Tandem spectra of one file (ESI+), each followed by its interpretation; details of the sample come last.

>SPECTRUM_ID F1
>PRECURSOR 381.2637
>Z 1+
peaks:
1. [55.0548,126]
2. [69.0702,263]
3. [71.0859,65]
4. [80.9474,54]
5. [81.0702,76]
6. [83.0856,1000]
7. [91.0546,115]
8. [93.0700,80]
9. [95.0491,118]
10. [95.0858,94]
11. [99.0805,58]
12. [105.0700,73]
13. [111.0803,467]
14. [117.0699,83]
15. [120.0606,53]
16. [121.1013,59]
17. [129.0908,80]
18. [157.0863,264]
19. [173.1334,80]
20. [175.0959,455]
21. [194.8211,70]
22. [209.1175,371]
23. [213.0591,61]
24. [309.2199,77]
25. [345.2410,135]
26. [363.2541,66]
The ion is C22H37O5+. Confidence 0.99. It comes off at 4.3 min.
Annotated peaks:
- 55.0548 C4H7+
- 69.0702 C5H9+
- 71.0859 C5H11+
- 81.0702 C6H9+
- 83.0856 C6H11+
- 91.0546 C7H7+
- 93.0700 C7H9+
- 95.0491 C6H7O+
- 95.0858 C7H11+
- 99.0805 C6H11O+
- 105.0700 C8H9+
- 111.0803 C7H11O+
- 117.0699 C9H9+
- 121.1013 C9H13+
- 129.0908 C7H13O2+
- 157.0863 C8H13O3+
- 173.1334 C13H17+
- 175.0959 C8H15O4+
- 209.1175 C12H17O3+
- 363.2541 C22H35O4+

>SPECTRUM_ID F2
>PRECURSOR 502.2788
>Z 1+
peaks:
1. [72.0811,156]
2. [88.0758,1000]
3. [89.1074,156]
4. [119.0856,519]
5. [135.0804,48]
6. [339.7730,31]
Formula C27H34F3N5O ([M+H]+), rings plus double bonds: 12. No structure assigned. It comes off at 5.6 min.
Annotated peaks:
- 72.0811 C4H10N+
- 88.0758 C4H10NO+
- 89.1074 C4H13N2+
- 119.0856 C9H11+
- 135.0804 C9H11O+

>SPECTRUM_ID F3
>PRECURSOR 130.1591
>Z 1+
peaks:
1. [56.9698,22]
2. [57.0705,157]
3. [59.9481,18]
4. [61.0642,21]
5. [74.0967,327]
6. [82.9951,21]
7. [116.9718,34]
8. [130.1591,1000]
The ion is C8H20N+. Likely class: Organonitrogen compounds. Confidence 1.00. It comes off at 11.4 min.
Annotated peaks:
- 57.0705 C4H9+
- 74.0967 C4H12N+
- 130.1591 C8H20N+ precursor

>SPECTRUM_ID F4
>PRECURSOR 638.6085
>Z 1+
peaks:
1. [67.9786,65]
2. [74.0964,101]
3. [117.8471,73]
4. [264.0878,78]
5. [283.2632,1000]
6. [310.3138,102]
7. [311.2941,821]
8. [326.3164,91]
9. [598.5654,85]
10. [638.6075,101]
The ion is C40H80NO4+. Confidence 0.95. It comes off at 11.6 min.
Annotated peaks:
- 283.2632 C18H35O2+
- 311.2941 C20H39O2+
- 638.6075 C40H80NO4+ precursor

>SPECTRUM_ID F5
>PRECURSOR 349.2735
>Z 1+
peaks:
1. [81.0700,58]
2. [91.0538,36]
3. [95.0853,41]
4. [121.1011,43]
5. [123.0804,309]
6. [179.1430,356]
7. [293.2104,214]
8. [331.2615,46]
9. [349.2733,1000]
The ion is C22H37O3+. Confidence 0.99. It comes off at 7.0 min.
Annotated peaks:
- 81.0700 C6H9+
- 91.0538 C7H7+
- 95.0853 C7H11+
- 121.1011 C9H13+
- 123.0804 C8H11O+
- 179.1430 C12H19O+
- 293.2104 C18H29O3+
- 349.2733 C22H37O3+ precursor

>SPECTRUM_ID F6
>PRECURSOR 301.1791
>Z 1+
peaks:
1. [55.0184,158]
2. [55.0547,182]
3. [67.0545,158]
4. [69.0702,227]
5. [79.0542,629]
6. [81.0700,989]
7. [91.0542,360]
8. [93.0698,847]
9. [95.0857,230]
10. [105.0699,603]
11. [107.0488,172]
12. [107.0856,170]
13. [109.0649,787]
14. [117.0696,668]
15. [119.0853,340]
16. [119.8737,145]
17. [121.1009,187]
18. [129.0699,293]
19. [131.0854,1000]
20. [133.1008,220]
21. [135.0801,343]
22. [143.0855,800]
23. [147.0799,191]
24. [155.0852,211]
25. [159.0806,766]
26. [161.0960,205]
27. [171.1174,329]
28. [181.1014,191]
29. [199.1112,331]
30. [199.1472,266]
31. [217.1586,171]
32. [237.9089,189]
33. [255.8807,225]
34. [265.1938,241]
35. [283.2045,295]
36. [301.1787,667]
The ion is C19H25O3+. Confidence 0.96. It comes off at 5.1 min.
Annotated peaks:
- 55.0184 C3H3O+
- 55.0547 C4H7+
- 67.0545 C5H7+
- 69.0702 C5H9+
- 79.0542 C6H7+
- 81.0700 C6H9+
- 91.0542 C7H7+
- 93.0698 C7H9+
- 95.0857 C7H11+
- 105.0699 C8H9+
- 107.0488 C7H7O+
- 107.0856 C8H11+
- 109.0649 C7H9O+
- 117.0696 C9H9+
- 119.0853 C9H11+
- 121.1009 C9H13+
- 129.0699 C10H9+
- 131.0854 C10H11+
- 133.1008 C10H13+
- 135.0801 C9H11O+
- 143.0855 C11H11+
- 147.0799 C10H11O+
- 155.0852 C12H11+
- 159.0806 C11H11O+
- 161.0960 C11H13O+
- 171.1174 C13H15+
- 181.1014 C14H13+
- 199.1112 C14H15O+
- 199.1472 C15H19+
- 217.1586 C15H21O+
- 301.1787 C19H25O3+ precursor

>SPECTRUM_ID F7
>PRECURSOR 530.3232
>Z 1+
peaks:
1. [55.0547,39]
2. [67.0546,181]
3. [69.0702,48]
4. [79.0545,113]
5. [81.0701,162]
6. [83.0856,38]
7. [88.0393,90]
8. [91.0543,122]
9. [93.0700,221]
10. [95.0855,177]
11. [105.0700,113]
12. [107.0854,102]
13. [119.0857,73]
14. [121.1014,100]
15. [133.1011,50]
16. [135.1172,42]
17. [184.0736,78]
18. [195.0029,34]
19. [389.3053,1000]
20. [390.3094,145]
The ion is C27H49NO7P+. Likely class: Glycerophospholipids. Confidence 1.00. It comes off at 6.4 min.
Annotated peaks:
- 67.0546 C5H7+
- 69.0702 C5H9+
- 79.0545 C6H7+
- 81.0701 C6H9+
- 88.0393 C3H6NO2+
- 91.0543 C7H7+
- 93.0700 C7H9+
- 95.0855 C7H11+
- 105.0700 C8H9+
- 107.0854 C8H11+
- 119.0857 C9H11+
- 121.1014 C9H13+
- 133.1011 C10H13+
- 135.1172 C10H15+
- 184.0736 C5H15NO4P+
- 389.3053 C25H41O3+

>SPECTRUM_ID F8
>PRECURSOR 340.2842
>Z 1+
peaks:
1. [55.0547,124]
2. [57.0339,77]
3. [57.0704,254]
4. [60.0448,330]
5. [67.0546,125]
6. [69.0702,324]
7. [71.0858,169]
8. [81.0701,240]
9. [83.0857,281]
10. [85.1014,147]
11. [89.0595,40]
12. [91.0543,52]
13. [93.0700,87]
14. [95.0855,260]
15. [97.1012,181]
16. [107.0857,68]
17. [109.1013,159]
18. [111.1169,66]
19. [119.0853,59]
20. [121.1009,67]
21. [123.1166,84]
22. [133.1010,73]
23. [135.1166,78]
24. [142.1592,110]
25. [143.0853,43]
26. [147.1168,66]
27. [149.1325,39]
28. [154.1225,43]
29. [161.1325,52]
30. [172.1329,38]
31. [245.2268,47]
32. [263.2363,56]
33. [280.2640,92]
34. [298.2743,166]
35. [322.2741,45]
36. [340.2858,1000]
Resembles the [M+H-H2O]+ spectrum of MG 18:1 (m/z 339.2894); the precursor differs by +N -CH. That gives C20H38NO3+. Treat the relationship as a lead only. It comes off at 7.2 min.
Annotated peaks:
- 55.0547 C4H7+
- 57.0339 C3H5O+
- 57.0704 C4H9+
- 67.0546 C5H7+
- 69.0702 C5H9+
- 71.0858 C5H11+
- 81.0701 C6H9+
- 83.0857 C6H11+
- 85.1014 C6H13+
- 91.0543 C7H7+
- 93.0700 C7H9+
- 95.0855 C7H11+
- 97.1012 C7H13+
- 107.0857 C8H11+
- 109.1013 C8H13+
- 111.1169 C8H15+
- 121.1009 C9H13+
- 123.1166 C9H15+
- 133.1010 C10H13+
- 135.1166 C10H15+
- 149.1325 C11H17+
- 154.1225 C9H16NO+
- 322.2741 C20H36NO2+
- 340.2858 C20H38NO3+ precursor

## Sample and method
Organism: Mus musculus
Instrument: Q Exactive
Preparation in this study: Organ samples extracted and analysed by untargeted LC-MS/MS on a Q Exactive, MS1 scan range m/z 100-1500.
Sex: female
Material: lung
Data set: ABX 3D Mouse Plates 22-28
Accession: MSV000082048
